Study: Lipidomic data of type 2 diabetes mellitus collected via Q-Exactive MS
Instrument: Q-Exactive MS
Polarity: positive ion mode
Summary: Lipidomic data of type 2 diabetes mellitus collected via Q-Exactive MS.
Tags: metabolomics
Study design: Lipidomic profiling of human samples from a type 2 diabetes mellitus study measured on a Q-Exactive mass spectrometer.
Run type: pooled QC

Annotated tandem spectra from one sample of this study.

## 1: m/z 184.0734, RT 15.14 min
(60.082, 77) C3H10N+ / (84.081, 47) C5H10N+ / (86.097, 506) C5H12N+ / (98.985, 52) H4O4P+ / (104.107, 17) / (125.000, 470) C2H6O4P+ / (142.122, 19) / (184.073, 999) C5H15NO4P+ (precursor)
Assignment: The ion is C5H15NO4P+. May be an in-source fragment.

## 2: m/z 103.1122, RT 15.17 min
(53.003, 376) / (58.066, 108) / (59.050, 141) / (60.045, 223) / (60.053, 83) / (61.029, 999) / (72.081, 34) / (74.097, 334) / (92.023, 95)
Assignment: Unassigned.

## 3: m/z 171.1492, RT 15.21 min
(55.055, 40) C4H7+ / (70.066, 55) C4H8N+ / (72.045, 487) C3H6NO+ / (83.086, 155) C6H11+ / (89.072, 737) C3H9N2O+ / (92.019, 28) / (110.097, 39) C7H12N+ / (111.092, 73) C6H11N2+ / (112.112, 25) / (171.149, 999) C9H19N2O+ (precursor)
Assignment: C9H19N2O+; most likely C9H18N2O as [M+H]+. No structure assigned.
Structure candidates for C9H18N2O [M+H]+, most likely first: 28% 3-Cyclohexyl-1,1-dimethylurea, CN(C)C(=O)NC1CCCCC1; 72% none of these

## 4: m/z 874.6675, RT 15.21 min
(86.097, 183) C5H12N+ / (125.000, 110) C2H6O4P+ / (184.073, 999) C5H15NO4P+ / (185.077, 39) / (874.667, 99) C52H93NO7P+ (precursor)
Assignment: [M+H]+ of PC O-44:7, C52H92NO7P (rule-based lipid annotation). Only the total of carbons and double bonds is known.

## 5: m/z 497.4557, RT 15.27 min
(55.055, 48) C4H7+ / (57.071, 810) C4H9+ / (71.086, 999) C5H11+ / (73.029, 110) C3H5O2+ / (81.070, 34) / (83.050, 52) C5H7O+ / (83.086, 34) / (85.102, 517) C6H13+ / (89.060, 68) / (92.021, 38) / (99.117, 71) C7H15+ / (101.060, 341) C5H9O2+ / (111.044, 420) C6H7O2+ / (113.132, 47) C8H17+ / (121.065, 34) / (129.055, 436) C6H9O3+ / (144.138, 33) / (147.065, 181) C6H11O4+ / (184.073, 38) / (297.243, 169) C18H33O3+ / (311.258, 220)
Assignment: The ion is C31H61O4+.

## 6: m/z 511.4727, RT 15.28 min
(55.055, 42) C4H7+ / (56.926, 30) / (57.071, 745) C4H9+ / (71.086, 999) C5H11+ / (73.029, 62) C3H5O2+ / (83.086, 51) C6H11+ / (85.102, 691) C6H13+ / (89.060, 43) / (92.018, 59) / (92.024, 89) / (99.117, 57) C7H15+ / (101.060, 342) C5H9O2+ / (111.044, 339) C6H7O2+ / (113.133, 72) C8H17+ / (121.101, 31) / (129.055, 440) C6H9O3+ / (132.080, 31) / (147.065, 303) C6H11O4+ / (200.064, 32) / (215.774, 31) / (216.274, 31) / (240.864, 36) / (311.258, 305) / (329.267, 46) / (429.056, 33) / (469.332, 75) / (470.330, 140)
Assignment: The ion is C32H63O4+. Likely class: Fatty Acyls.

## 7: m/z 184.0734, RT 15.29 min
(60.082, 94) C3H10N+ / (71.074, 19) / (84.081, 68) C5H10N+ / (86.097, 494) C5H12N+ / (92.022, 24) / (98.985, 61) H4O4P+ / (104.107, 16) / (125.000, 471) C2H6O4P+ / (142.123, 15) / (184.073, 999) C5H15NO4P+ (precursor)
Assignment: The ion is C5H15NO4P+. May be an in-source fragment.

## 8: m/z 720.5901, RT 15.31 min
(60.082, 33) / (86.097, 157) C5H12N+ / (125.000, 84) C2H6O4P+ / (184.073, 999) C5H15NO4P+ / (185.077, 31) / (720.590, 133) C40H83NO7P+ (precursor)
Assignment: Level 3: PC O-32:0 | C40H82NO7P | [M+H]+. Only the total of carbons and double bonds is known.

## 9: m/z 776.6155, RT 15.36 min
(60.082, 36) / (86.097, 168) C5H12N+ / (125.000, 101) C2H6O4P+ / (184.073, 999) C5H15NO4P+ / (185.077, 60) / (186.077, 34) / (776.620, 91) C43H87NO8P+ (precursor)
Assignment: [M+H]+ of PC 35:0, C43H86NO8P (rule-based lipid annotation). Only the total of carbons and double bonds is known.

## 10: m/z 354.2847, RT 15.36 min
(59.050, 189) C3H7O+ / (87.045, 102) C4H7O2+ / (103.076, 999) C5H11O2+ / (119.071, 33) / (163.133, 41) C8H19O3+ / (175.132, 109) / (354.284, 40) C17H40NO6+ (precursor)
Assignment: C17H40NO6+; most likely C17H36O6 as [M+NH4]+. No structure assigned. Likely class: Organooxygen compounds.
Structure candidates for C17H36O6 [M+NH4]+, most likely first: 42% CCCCOCCOCCOCOCCOCCOCCCC; 58% none of these

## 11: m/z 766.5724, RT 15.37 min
(60.081, 36) / (67.055, 144) C5H7+ / (69.071, 77) C5H9+ / (79.055, 114) C6H7+ / (81.071, 143) C6H9+ / (83.086, 33) / (86.097, 242) C5H12N+ / (87.100, 31) / (91.055, 89) C7H7+ / (93.071, 152) C7H9+ / (95.086, 141) C7H11+ / (97.065, 86) C6H9O+ / (105.070, 88) C8H9+ / (107.086, 46) C8H11+ / (109.102, 94) C8H13+ / (119.086, 100) C9H11+ / (121.102, 45) C9H13+ / (125.000, 83) C2H6O4P+ / (131.086, 30) / (184.073, 999) C5H15NO4P+ / (185.077, 239) / (186.078, 195) / (308.332, 30) / (361.274, 348) / (378.276, 132) / (389.305, 260) C25H41O3+ / (406.306, 197) / (625.548, 40)
Assignment: ether phosphatidylcholine; PC O-36:5; C44H80NO7P; [M+H]+.

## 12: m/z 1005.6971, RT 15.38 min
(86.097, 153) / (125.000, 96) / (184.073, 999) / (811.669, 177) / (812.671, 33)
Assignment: Unassigned.

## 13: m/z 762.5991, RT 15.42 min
(60.082, 37) / (86.097, 182) C5H12N+ / (125.000, 102) C2H6O4P+ / (184.073, 999) C5H15NO4P+ / (185.077, 186) / (186.078, 86) / (762.600, 39) C42H85NO8P+ (precursor)
Assignment: PC 34:0, C42H84NO8P, [M+H]+; phosphatidylcholine by its class-specific fragments. Sum composition; the individual chains are not resolved.

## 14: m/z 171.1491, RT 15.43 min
(55.055, 38) C4H7+ / (72.045, 533) C3H6NO+ / (83.086, 145) C6H11+ / (89.072, 726) C3H9N2O+ / (111.092, 57) C6H11N2+ / (112.112, 35) C7H14N+ / (171.149, 999) C9H19N2O+ (precursor)
Assignment: C9H19N2O+; most likely C9H18N2O as [M+H]+. No structure assigned.
Structure candidates for C9H18N2O [M+H]+, most likely first: 28% 3-Cyclohexyl-1,1-dimethylurea, CN(C)C(=O)NC1CCCCC1; 72% none of these

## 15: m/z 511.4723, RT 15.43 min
(55.055, 32) / (57.071, 907) C4H9+ / (71.086, 999) C5H11+ / (73.029, 41) C3H5O2+ / (83.050, 78) C5H7O+ / (85.102, 629) C6H13+ / (89.060, 54) / (97.102, 57) C7H13+ / (99.117, 94) C7H15+ / (99.935, 45) / (101.060, 371) C5H9O2+ / (111.044, 326) C6H7O2+ / (113.132, 50) C8H17+ / (129.055, 474) C6H9O3+ / (147.065, 227) C6H11O4+ / (177.112, 54) / (224.880, 49) / (311.258, 258) / (329.268, 89) / (351.038, 43) / (488.223, 41)
Assignment: The ion is C32H63O4+. Likely class: Fatty Acyls.

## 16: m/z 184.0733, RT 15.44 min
(60.082, 91) C3H10N+ / (71.074, 23) / (86.097, 487) C5H12N+ / (98.985, 43) H4O4P+ / (125.000, 455) C2H6O4P+ / (184.073, 999) C5H15NO4P+ (precursor)
Assignment: The ion is C5H15NO4P+. May be an in-source fragment.

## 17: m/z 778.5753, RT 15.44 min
(60.082, 39) / (67.055, 125) C5H7+ / (69.071, 57) C5H9+ / (79.055, 97) C6H7+ / (81.071, 113) C6H9+ / (86.097, 177) C5H12N+ / (91.055, 104) C7H7+ / (93.070, 114) C7H9+ / (95.086, 86) C7H11+ / (105.070, 55) C8H9+ / (107.086, 52) C8H11+ / (109.101, 33) / (119.086, 54) C9H11+ / (121.101, 45) C9H13+ / (125.000, 103) C2H6O4P+ / (131.086, 39) / (133.101, 36) / (184.073, 999) C5H15NO4P+ / (185.077, 177) / (294.315, 65) / (387.289, 474) / (388.292, 42) / (392.292, 226) / (637.555, 50)
Assignment: The ion is C45H81NO7P+. Likely class: Glycerophospholipids.

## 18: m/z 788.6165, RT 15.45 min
(60.082, 37) / (86.097, 174) C5H12N+ / (125.000, 97) C2H6O4P+ / (184.073, 999) C5H15NO4P+ / (185.077, 106) / (186.078, 41) / (788.616, 69) C44H87NO8P+ (precursor)
Assignment: Level 3: PC 36:1 | C44H86NO8P | [M+H]+. Only the total of carbons and double bonds is known.
